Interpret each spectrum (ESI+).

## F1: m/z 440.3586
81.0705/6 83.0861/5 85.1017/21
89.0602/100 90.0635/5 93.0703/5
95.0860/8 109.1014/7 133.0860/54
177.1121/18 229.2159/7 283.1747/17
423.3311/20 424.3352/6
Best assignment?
Ion C22H50NO7+, likely [M+NH4]+ of C22H46O7; structure open. Class: Organooxygen compounds. (p = 0.97). Retention 5.3 min.
Candidates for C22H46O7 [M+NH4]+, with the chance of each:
  CCCCCCCCCCOCCOCCOCCOCCOCCOCCO (0.45)
  CC(C)CCCCCCCOCCOCCOCCOCCOCCOCCO (0.06)
  other (0.49)
Peak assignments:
  81.0705: C6H9+
  83.0861: C6H11+
  85.1017: C6H13+
  89.0602: C4H9O2+
  93.0703: C7H9+
  95.0860: C7H11+
  109.1014: C8H13+
  133.0860: C6H13O3+
  177.1121: C8H17O4+
  229.2159: C14H29O2+
  283.1747: C12H27O7+
  423.3311: C22H47O7+ (NH3 lost)

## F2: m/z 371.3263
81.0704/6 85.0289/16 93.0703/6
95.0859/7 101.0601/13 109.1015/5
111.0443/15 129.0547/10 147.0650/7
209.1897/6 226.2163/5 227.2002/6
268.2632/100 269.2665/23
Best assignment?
Ion formula C21H43N2O3+; adduct and structure open. (p = 0.94). Retention 5.2 min.
Peak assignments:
  81.0704: C6H9+
  85.0289: C4H5O2+
  93.0703: C7H9+
  95.0859: C7H11+
  101.0601: C5H9O2+
  109.1015: C8H13+
  111.0443: C6H7O2+
  129.0547: C6H9O3+
  209.1897: C14H25O+
  226.2163: C14H28NO+
  227.2002: C14H27O2+
  268.2632: C17H34NO+

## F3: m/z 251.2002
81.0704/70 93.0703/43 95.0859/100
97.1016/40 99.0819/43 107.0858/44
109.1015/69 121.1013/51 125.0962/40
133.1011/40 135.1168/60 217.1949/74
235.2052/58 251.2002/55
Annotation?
Ion formula C16H27O2+; adduct and structure open. (p = 1.00). Retention 5.2 min.
Peak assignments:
  81.0704: C6H9+
  93.0703: C7H9+
  95.0859: C7H11+
  97.1016: C7H13+
  107.0858: C8H11+
  109.1015: C8H13+
  121.1013: C9H13+
  125.0962: C8H13O+
  133.1011: C10H13+
  135.1168: C10H15+
  251.2002: precursor

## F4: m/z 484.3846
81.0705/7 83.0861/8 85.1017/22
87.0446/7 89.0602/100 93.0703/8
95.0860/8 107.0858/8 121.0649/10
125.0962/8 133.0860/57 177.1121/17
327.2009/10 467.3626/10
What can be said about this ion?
Ion C24H54NO8+, likely [M+NH4]+ of C24H50O8; structure open. Class: Organooxygen compounds. (p = 0.97). Retention 5.3 min.
Candidates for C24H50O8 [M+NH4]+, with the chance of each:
  CCCCCCCCCCOCCOCCOCCOCCOCCOCCOCCO (0.50)
  other (0.50)
Peak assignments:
  81.0705: C6H9+
  83.0861: C6H11+
  85.1017: C6H13+
  87.0446: C4H7O2+
  89.0602: C4H9O2+
  93.0703: C7H9+
  95.0860: C7H11+
  107.0858: C8H11+
  121.0649: C8H9O+
  125.0962: C8H13O+
  133.0860: C6H13O3+
  177.1121: C8H17O4+
  327.2009: C14H31O8+

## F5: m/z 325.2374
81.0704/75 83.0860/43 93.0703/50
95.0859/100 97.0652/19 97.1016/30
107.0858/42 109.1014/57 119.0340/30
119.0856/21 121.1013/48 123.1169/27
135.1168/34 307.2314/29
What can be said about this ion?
Level 3: related to FA 18:2;O, with +CO (+27.9949 Da). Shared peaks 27, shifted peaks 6. Formula C19H32O4, [M+H]+. The scaffold is a hypothesis. Retention 5.2 min.
Peak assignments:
  81.0704: C6H9+
  83.0860: C6H11+
  93.0703: C7H9+
  95.0859: C7H11+
  97.0652: C6H9O+
  97.1016: C7H13+
  107.0858: C8H11+
  109.1014: C8H13+
  119.0856: C9H11+
  121.1013: C9H13+
  123.1169: C9H15+
  135.1168: C10H15+

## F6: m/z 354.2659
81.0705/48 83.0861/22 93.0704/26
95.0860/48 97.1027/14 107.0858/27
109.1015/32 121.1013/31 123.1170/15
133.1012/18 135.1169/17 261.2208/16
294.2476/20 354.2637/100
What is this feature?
Ion formula C20H36NO4+; adduct and structure open. (p = 0.98). Retention 5.1 min.
Peak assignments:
  81.0705: C6H9+
  83.0861: C6H11+
  93.0704: C7H9+
  95.0860: C7H11+
  107.0858: C8H11+
  109.1015: C8H13+
  121.1013: C9H13+
  123.1170: C9H15+
  133.1012: C10H13+
  135.1169: C10H15+
  261.2208: C18H29O+ (C2H7NO3 lost)
  354.2637: precursor

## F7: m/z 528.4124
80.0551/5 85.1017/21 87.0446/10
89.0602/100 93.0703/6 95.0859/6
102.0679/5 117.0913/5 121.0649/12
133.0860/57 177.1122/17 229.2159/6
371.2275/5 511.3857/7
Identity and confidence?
Ion C26H58NO9+, likely [M+NH4]+ of C26H54O9; structure open. Class: Organooxygen compounds. (p = 0.98). Retention 5.2 min.
Candidates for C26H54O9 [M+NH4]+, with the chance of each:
  CCCCCCCCCCOCCOCCOCCOCCOCCOCCOCCOCCO (0.46)
  CC(C)CCCCCCCOCCOCCOCCOCCOCCOCCOCCOCCO (0.05)
  other (0.49)
Peak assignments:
  85.1017: C6H13+
  87.0446: C4H7O2+
  89.0602: C4H9O2+
  93.0703: C7H9+
  95.0859: C7H11+
  117.0913: C6H13O2+
  121.0649: C8H9O+
  133.0860: C6H13O3+
  177.1122: C8H17O4+
  229.2159: C14H29O2+
  371.2275: C16H35O9+
  511.3857: C26H55O9+ (NH3 lost)

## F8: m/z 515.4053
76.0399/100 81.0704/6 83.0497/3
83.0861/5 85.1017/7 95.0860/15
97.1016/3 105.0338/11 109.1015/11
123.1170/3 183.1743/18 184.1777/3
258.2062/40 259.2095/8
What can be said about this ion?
Ion formula C28H55N2O6+; adduct and structure open. (p = 0.98). Retention 5.0 min.
Candidates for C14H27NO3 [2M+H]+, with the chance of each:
  N-Lauroylglycine, CCCCCCCCCCCC(=O)NCC(=O)O (0.30)
  other (0.70)
Peak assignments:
  76.0399: C2H6NO2+
  81.0704: C6H9+
  83.0861: C6H11+
  85.1017: C6H13+
  95.0860: C7H11+
  105.0338: C7H5O+
  109.1015: C8H13+
  183.1743: C12H23O+
  258.2062: C14H28NO3+

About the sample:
Organism or sample type: Homo sapiens
MS platform: Q Exactive
Study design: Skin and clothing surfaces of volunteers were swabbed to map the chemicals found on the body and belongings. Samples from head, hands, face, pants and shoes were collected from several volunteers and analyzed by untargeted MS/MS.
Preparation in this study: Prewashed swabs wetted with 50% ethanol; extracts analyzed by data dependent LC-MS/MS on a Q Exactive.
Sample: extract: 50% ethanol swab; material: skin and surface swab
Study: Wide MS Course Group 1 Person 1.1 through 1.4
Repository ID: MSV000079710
